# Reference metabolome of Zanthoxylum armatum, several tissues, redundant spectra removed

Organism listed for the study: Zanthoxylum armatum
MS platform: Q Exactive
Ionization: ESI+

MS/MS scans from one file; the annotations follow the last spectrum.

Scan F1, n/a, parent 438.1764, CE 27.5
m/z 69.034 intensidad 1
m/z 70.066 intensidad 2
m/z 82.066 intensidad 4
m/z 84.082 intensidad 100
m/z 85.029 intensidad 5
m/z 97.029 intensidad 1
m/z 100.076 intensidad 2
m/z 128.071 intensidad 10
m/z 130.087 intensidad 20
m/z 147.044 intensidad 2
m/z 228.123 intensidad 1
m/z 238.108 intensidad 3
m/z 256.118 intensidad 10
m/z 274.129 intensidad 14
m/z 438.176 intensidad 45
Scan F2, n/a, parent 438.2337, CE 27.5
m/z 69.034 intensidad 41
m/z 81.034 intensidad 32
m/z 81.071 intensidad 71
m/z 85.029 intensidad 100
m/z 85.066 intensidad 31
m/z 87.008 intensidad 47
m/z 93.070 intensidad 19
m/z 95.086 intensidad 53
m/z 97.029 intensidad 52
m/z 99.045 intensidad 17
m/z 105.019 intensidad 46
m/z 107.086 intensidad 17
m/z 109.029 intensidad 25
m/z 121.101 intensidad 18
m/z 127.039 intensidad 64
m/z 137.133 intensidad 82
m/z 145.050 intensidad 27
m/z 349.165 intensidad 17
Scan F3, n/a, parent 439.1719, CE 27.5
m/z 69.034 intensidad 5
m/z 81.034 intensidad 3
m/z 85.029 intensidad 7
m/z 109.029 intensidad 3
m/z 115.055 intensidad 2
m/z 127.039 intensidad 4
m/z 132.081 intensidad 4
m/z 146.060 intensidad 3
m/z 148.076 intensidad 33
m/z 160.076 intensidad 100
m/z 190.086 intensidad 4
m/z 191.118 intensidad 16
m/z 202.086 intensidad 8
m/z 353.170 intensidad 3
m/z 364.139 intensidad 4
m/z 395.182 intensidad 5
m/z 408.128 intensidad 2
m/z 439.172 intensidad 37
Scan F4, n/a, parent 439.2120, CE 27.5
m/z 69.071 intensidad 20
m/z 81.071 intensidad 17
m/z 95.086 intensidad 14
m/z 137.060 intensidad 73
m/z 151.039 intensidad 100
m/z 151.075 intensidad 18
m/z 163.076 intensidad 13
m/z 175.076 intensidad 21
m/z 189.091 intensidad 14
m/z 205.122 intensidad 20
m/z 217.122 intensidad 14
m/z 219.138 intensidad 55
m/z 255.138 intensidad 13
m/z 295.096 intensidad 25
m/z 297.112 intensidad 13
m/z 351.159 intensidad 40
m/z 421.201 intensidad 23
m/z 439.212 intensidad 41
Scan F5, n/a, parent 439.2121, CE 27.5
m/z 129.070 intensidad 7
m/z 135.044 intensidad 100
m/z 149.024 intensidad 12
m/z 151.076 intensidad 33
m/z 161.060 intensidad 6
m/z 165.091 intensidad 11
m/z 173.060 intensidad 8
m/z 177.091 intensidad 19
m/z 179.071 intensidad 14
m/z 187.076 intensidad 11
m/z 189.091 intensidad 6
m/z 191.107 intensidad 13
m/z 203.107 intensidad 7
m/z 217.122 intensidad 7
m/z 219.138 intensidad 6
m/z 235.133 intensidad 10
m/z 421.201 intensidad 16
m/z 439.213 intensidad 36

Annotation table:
F1 (438.1764): Ion formula probably C21H28NO9+.
Peaks:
438.176 = C21H28NO9+ precursor
274.129 = C12H20NO6+ (C9H8O3 lost)
256.118 = C12H18NO5+ (C9H10O4 lost)
130.087 = C6H12NO2+
128.071 = C6H10NO2+
85.029 = C4H5O2+
84.082 = C5H10N+
82.066 = C5H8N+
F2 (438.2337): C19H36NO10+; most likely C19H32O10 as [M+NH4]+. No structure assigned.
Peaks:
349.165 = C19H25O6+ (H11NO4 lost)
145.050 = C6H9O4+
137.133 = C10H17+
127.039 = C6H7O3+
121.101 = C9H13+
109.029 = C6H5O2+
107.086 = C8H11+
105.019 = C3H5O4+
99.045 = C5H7O2+
97.029 = C5H5O2+
95.086 = C7H11+
93.070 = C7H9+
87.008 = C3H3O3+
85.066 = C5H9O+
85.029 = C4H5O2+
81.071 = C6H9+
81.034 = C5H5O+
69.034 = C4H5O+
F3 (439.1719): C20H27N2O9+; most likely C20H26N2O9 as [M+H]+. No structure assigned.
Peaks:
439.172 = C20H27N2O9+ precursor
395.182 = C19H27N2O7+ (CO2 lost)
364.139 = C18H22NO7+ (C2H5NO2 lost)
202.086 = C12H12NO2+
191.118 = C11H15N2O+
160.076 = C10H10NO+
148.076 = C9H10NO+
132.081 = C9H10N+
127.039 = C6H7O3+
85.029 = C4H5O2+
69.034 = C4H5O+
Structure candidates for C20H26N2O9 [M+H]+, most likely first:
CNCCc1c[nH]c2ccc(OC3OC(COC(=O)CC(=O)O)C(O)C(O)C3O)cc12 (in silico), p=18%
none of these, p=82%
F4 (439.2120): Composition C26H31O6+; not identified further.
Peaks:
439.212 = C26H31O6+ precursor
421.201 = C26H29O5+ (H2O lost)
351.159 = C22H23O4+ (C4H8O2 lost)
295.096 = C18H15O4+ (C8H16O2 lost)
255.138 = C17H19O2+ (C9H12O4 lost)
219.138 = C14H19O2+
217.122 = C14H17O2+
205.122 = C13H17O2+
189.091 = C12H13O2+
175.076 = C11H11O2+
163.076 = C10H11O2+
151.075 = C9H11O2+
151.039 = C8H7O3+
137.060 = C8H9O2+
95.086 = C7H11+
81.071 = C6H9+
69.071 = C5H9+
F5 (439.2121): Composition C26H31O6+; not identified further.
Peaks:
439.213 = C26H31O6+ precursor
421.201 = C26H29O5+ (H2O lost)
235.133 = C14H19O3+
219.138 = C14H19O2+
217.122 = C14H17O2+
203.107 = C13H15O2+
191.107 = C12H15O2+
189.091 = C12H13O2+
187.076 = C12H11O2+
179.071 = C10H11O3+
177.091 = C11H13O2+
173.060 = C11H9O2+
165.091 = C10H13O2+
161.060 = C10H9O2+
151.076 = C9H11O2+
149.024 = C8H5O3+
135.044 = C8H7O2+
129.070 = C10H9+
